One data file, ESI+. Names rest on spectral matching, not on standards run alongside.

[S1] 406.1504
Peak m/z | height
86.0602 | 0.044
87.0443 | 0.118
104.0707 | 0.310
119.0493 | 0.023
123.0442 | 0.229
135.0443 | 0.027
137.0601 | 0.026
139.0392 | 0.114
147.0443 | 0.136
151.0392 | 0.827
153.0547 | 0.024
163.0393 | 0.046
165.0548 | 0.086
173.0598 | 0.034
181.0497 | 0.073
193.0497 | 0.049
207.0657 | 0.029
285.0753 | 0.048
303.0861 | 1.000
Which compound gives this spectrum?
C20H24NO8+; most likely C20H23NO8 as [M+H]+. No structure assigned. Class: Flavonoids. Retention time: 7.5 min.
Peak assignments: 303.0861 C16H15O6+ (loss of C4H9NO2); 285.0753 C16H13O5+ (loss of C4H11NO3); 193.0497 C10H9O4+; 181.0497 C9H9O4+; 165.0548 C9H9O3+; 163.0393 C9H7O3+; 151.0392 C8H7O3+; 147.0443 C9H7O2+; 139.0392 C7H7O3+; 123.0442 C7H7O2+; 104.0707 C4H10NO2+; 87.0443 C4H7O2+; 86.0602 C4H8NO+
Chance of each structure for C20H23NO8 [M+H]+: O=C(O)CCCNCc1c(O)cc(O)c2c1OC(c1ccc(O)c(O)c1)C(O)C2 (in silico), p=0.20; none of these, p=0.80

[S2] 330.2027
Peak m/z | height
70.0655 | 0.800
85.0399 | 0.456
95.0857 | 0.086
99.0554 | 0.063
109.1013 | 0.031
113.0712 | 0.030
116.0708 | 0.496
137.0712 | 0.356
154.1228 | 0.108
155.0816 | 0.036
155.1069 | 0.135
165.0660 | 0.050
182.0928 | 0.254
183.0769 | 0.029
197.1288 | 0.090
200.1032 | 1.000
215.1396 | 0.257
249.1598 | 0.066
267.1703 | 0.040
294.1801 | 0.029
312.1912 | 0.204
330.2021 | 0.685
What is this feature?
The ion is C15H28N3O5+. Class: Carboxylic acids and derivatives. Retention time: 7.8 min.
Peak assignments: 330.2021 precursor; 312.1912 C15H26N3O4+ (loss of H2O); 267.1703 C14H23N2O3+ (loss of CH5NO2); 249.1598 C14H21N2O2+ (loss of CH7NO3); 215.1396 C10H19N2O3+ (loss of C5H9NO2); 200.1032 C8H14N3O3+ (loss of C7H14O2); 197.1288 C10H17N2O2+ (loss of C5H11NO3); 182.0928 C8H12N3O2+ (loss of C7H16O3); 165.0660 C8H9N2O2+ (loss of C7H19NO3); 155.1069 C9H15O2+ (loss of C6H13N3O3); 154.1228 C9H16NO+ (loss of C6H12N2O4); 137.0712 C7H9N2O+ (loss of C8H19NO4); 116.0708 C5H10NO2+; 99.0554 C4H7N2O+; 95.0857 C7H11+; 85.0399 C3H5N2O+; 70.0655 C4H8N+

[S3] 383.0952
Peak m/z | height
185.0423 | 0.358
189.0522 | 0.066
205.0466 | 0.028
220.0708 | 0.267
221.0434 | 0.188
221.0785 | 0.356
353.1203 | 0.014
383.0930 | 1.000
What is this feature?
C15H20NaO10+; most likely C15H20O10 as [M+Na]+. No structure assigned. Retention time: 7.8 min.
Peak assignments: 383.0930 precursor; 221.0785 C10H14NaO4+ (loss of C5H6O6); 221.0434 C9H10NaO5+ (loss of C6H10O5); 220.0708 C10H13NaO4+•; 205.0466 C9H10NaO4+ (loss of C6H10O6); 189.0522 C9H10NaO3+ (loss of C6H10O7); 185.0423 C6H10NaO5+ (loss of C9H10O5)
Chance of each structure for C15H20O10 [M+Na]+: Benzoic acid + 1O, 2MeO, O-Hex, COc1cc(C(=O)OC2OC(CO)C(O)C(O)C2O)cc(OC)c1O, p=0.11; Glucosyringic acid, COc1cc(C(=O)O)cc(OC)c1OC1OC(CO)C(O)C(O)C1O, p=0.09; COc1cc(C(=O)OC2OC(CO)C(O)C(O)C2O)cc(O)c1OC, p=0.03; none of these, p=0.77

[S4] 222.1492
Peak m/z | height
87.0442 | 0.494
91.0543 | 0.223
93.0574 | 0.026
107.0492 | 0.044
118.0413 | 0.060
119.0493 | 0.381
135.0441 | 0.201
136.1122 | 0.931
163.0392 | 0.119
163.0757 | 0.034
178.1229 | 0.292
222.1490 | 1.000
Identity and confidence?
The ion is C13H20NO2+. Retention time: 7.8 min.
Peak assignments: 222.1490 precursor; 178.1229 C11H16NO+ (loss of C2H4O); 136.1122 C9H14N+ (loss of C4H6O2); 135.0441 C8H7O2+ (loss of C5H13N); 119.0493 C8H7O+ (loss of C5H13NO); 107.0492 C7H7O+ (loss of C6H13NO); 91.0543 C7H7+ (loss of C6H13NO2); 87.0442 C4H7O2+ (loss of C9H13N)

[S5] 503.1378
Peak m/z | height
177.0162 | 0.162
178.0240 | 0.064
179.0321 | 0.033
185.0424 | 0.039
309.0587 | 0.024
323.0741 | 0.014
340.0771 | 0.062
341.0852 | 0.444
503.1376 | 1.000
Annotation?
C19H28NaO14+; most likely C19H28O14 as [M+Na]+. No structure assigned. Class: Organooxygen compounds. Retention time: 1.3 min.
Peak assignments: 503.1376 precursor; 341.0852 C13H18NaO9+ (loss of C6H10O5); 340.0771 C13H17NaO9+•; 309.0587 C12H14NaO8+ (loss of C7H14O6); 185.0424 C6H10NaO5+; 179.0321 C7H8NaO4+; 178.0240 C7H7NaO4+•; 177.0162 C7H6NaO4+
Chance of each structure for C19H28O14 [M+Na]+: COc1cc(O)cc(OC2OC(CO)C(O)C(O)C2O)c1OC1OC(CO)C(O)C(O)C1O (in silico), p=0.11; COc1c(OC2OC(CO)C(O)C(O)C2O)ccc(OC2OC(CO)C(O)C(O)C2O)c1O (in silico), p=0.04; COc1cc(OC2OC(CO)C(O)C(O)C2O)cc(O)c1OC1OC(CO)C(O)C(O)C1O (in silico), p=0.04; none of these, p=0.81

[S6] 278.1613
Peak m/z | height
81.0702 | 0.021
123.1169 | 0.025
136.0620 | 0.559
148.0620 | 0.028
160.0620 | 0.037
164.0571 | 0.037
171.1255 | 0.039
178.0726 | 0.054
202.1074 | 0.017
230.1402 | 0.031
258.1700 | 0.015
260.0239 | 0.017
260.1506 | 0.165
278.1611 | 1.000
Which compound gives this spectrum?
Best ion formula, uncertain: C13H20N5O2+. Retention time: 7.9 min.
Peak assignments: 278.1611 precursor; 260.1506 C13H18N5O+ (loss of H2O); 230.1402 C12H16N5+ (loss of CH4O2); 178.0726 C7H8N5O+ (loss of C6H12O); 164.0571 C6H6N5O+ (loss of C7H14O); 160.0620 C7H6N5+ (loss of C6H14O2); 148.0620 C6H6N5+ (loss of C7H14O2); 136.0620 C5H6N5+ (loss of C8H14O2); 123.1169 C9H15+ (loss of C4H5N5O2)

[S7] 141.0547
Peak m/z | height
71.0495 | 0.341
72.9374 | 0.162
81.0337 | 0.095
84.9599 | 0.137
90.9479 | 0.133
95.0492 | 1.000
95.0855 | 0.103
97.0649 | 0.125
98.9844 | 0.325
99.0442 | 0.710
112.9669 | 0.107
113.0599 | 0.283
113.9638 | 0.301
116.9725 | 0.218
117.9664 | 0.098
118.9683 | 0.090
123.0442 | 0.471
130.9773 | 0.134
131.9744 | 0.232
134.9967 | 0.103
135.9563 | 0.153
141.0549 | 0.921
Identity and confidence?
The ion is C7H9O3+. Retention time: 6.8 min.
Peak assignments: 141.0549 precursor; 123.0442 C7H7O2+ (loss of H2O); 113.0599 C6H9O2+ (loss of CO); 99.0442 C5H7O2+ (loss of C2H2O); 97.0649 C6H9O+ (loss of CO2); 95.0492 C6H7O+ (loss of CH2O2); 81.0337 C5H5O+ (loss of C2H4O2); 71.0495 C4H7O+ (loss of C3H2O2)

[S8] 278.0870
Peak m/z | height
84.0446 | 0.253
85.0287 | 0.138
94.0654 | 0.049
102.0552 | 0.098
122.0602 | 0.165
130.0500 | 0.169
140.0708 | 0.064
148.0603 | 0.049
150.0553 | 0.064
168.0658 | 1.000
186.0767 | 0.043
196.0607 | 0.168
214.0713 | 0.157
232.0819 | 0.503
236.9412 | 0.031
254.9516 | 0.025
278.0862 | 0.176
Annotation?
[M+H]+ of C10H15NO8; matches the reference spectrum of O=C(O)CCC(NC(CCC(=O)O)C(=O)O)C(=O)O. Retention time: 4.1 min.
Peak assignments: 278.0862 precursor; 232.0819 C9H14NO6+ (loss of CH2O2); 214.0713 C9H12NO5+ (loss of CH2O2 + H2O); 196.0607 C9H10NO4+ (loss of CH6O4); 186.0767 C8H12NO4+ (loss of C2H4O4); 168.0658 C8H10NO3+ (loss of C2H6O5); 150.0553 C8H8NO2+ (loss of C2H8O6); 148.0603 C5H10NO4+ (loss of C5H6O4); 140.0708 C7H10NO2+ (loss of C3H6O6); 130.0500 C5H8NO3+ (loss of C5H8O5); 122.0602 C7H8NO+ (loss of C3H8O7); 102.0552 C4H8NO2+ (loss of C6H8O6); 94.0654 C6H8N+ (loss of C4H8O8); 85.0287 C4H5O2+ (loss of C6H11NO6); 84.0446 C4H6NO+ (loss of C6H10O7)

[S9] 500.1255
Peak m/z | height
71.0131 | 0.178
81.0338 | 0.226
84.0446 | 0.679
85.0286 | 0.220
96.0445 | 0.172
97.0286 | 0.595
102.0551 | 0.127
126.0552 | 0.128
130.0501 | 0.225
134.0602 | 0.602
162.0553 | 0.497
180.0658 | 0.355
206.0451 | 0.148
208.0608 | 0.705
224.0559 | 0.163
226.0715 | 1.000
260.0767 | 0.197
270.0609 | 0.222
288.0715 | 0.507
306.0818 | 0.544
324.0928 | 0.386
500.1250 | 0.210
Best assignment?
C17H26NO16+; most likely C17H25NO16 as [M+H]+. No structure assigned. Class: Carboxylic acids and derivatives. Retention time: 1.2 min.
Peak assignments: 500.1250 precursor; 324.0928 C11H18NO10+ (loss of C6H8O6); 306.0818 C11H16NO9+ (loss of C6H10O7); 288.0715 C11H14NO8+; 270.0609 C11H12NO7+; 260.0767 C10H14NO7+; 226.0715 C10H12NO5+; 224.0559 C10H10NO5+; 208.0608 C10H10NO4+; 206.0451 C10H8NO4+; 180.0658 C9H10NO3+; 162.0553 C9H8NO2+; 134.0602 C8H8NO+; 130.0501 C5H8NO3+; 126.0552 C6H8NO2+; 102.0551 C4H8NO2+; 97.0286 C5H5O2+; 96.0445 C5H6NO+; 85.0286 C4H5O2+; 84.0446 C4H6NO+; 81.0338 C5H5O+; 71.0131 C3H3O2+

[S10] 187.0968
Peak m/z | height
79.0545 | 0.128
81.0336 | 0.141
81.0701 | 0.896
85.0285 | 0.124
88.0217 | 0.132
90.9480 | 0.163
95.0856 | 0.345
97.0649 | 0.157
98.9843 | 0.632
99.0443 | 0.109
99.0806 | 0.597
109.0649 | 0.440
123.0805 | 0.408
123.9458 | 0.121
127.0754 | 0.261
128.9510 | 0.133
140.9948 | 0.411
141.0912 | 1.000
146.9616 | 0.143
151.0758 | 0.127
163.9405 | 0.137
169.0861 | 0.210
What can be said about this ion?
C9H15O4+; most likely C9H14O4 as [M+H]+. No structure assigned. Retention time: 7.5 min.
Peak assignments: 169.0861 C9H13O3+ (loss of H2O); 151.0758 C9H11O2+ (loss of 2 H2O); 141.0912 C8H13O2+ (loss of CH2O2); 127.0754 C7H11O2+ (loss of C2H4O2); 123.0805 C8H11O+ (loss of CH2O2 + H2O); 109.0649 C7H9O+ (loss of C2H6O3); 99.0806 C6H11O+ (loss of C3H4O3); 99.0443 C5H7O2+ (loss of C4H8O2); 97.0649 C6H9O+ (loss of C3H6O3); 95.0856 C7H11+ (loss of C2H4O4); 85.0285 C4H5O2+ (loss of C5H10O2); 81.0701 C6H9+ (loss of C3H6O4); 81.0336 C5H5O+ (loss of C4H10O3); 79.0545 C6H7+ (loss of C3H8O4)

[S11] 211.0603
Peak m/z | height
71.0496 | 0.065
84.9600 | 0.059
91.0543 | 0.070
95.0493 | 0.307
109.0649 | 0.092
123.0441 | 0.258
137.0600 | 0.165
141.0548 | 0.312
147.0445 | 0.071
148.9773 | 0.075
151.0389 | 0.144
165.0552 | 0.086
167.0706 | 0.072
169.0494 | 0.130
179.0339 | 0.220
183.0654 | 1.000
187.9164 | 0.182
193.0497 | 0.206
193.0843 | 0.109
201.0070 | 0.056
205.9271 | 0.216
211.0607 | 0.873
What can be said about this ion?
The ion is C10H11O5+. Retention time: 6.7 min.
Peak assignments: 211.0607 precursor; 193.0497 C10H9O4+ (loss of H2O); 183.0654 C9H11O4+ (loss of CO); 179.0339 C9H7O4+ (loss of CH4O); 169.0494 C8H9O4+ (loss of C2H2O); 167.0706 C9H11O3+ (loss of CO2); 165.0552 C9H9O3+ (loss of CH2O2); 151.0389 C8H7O3+ (loss of C2H4O2); 147.0445 C9H7O2+ (loss of CH2O2 + H2O); 141.0548 C7H9O3+ (loss of C3H2O2); 137.0600 C8H9O2+ (loss of C2H2O3); 123.0441 C7H7O2+ (loss of C3H4O3); 109.0649 C7H9O+ (loss of C3H2O4); 95.0493 C6H7O+ (loss of C4H4O4); 91.0543 C7H7+ (loss of C3H4O5); 71.0496 C4H7O+ (loss of C6H4O4)

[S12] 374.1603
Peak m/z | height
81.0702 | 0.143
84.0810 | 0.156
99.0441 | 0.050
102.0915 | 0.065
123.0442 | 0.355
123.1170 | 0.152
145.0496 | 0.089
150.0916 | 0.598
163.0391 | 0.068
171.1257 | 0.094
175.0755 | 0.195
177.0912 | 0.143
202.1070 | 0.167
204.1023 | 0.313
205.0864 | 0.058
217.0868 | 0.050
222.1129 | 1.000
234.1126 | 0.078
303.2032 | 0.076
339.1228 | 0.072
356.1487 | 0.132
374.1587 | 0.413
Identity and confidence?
The ion is C20H24NO6+. Class: Flavonoids. Retention time: 7.8 min.
Peak assignments: 374.1587 precursor; 356.1487 C20H22NO5+ (loss of H2O); 339.1228 C20H19O5+ (loss of H2O + NH3); 234.1126 C13H16NO3+ (loss of C7H8O3); 222.1129 C12H16NO3+ (loss of C8H8O3); 217.0868 C13H13O3+ (loss of C7H11NO3); 205.0864 C12H13O3+ (loss of C8H11NO3); 204.1023 C12H14NO2+ (loss of C8H10O4); 202.1070 C9H16NO4+ (loss of C11H8O2); 177.0912 C11H13O2+ (loss of C9H11NO4); 175.0755 C11H11O2+ (loss of C9H13NO4); 163.0391 C9H7O3+; 150.0916 C9H12NO+; 145.0496 C6H9O4+; 123.1170 C9H15+; 123.0442 C7H7O2+; 102.0915 C5H12NO+; 99.0441 C5H7O2+; 84.0810 C5H10N+; 81.0702 C6H9+

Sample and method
Source: Solanum lycopersicum
Instrument: Q Exactive
Preparation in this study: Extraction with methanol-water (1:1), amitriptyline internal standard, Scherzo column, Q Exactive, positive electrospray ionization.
Material: Locular Tissue
Method: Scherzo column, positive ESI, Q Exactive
Extract: methanol-water (1:1)
Project: Tomato Endophyte Positive Mode
Keywords: Tomato, Endophyte
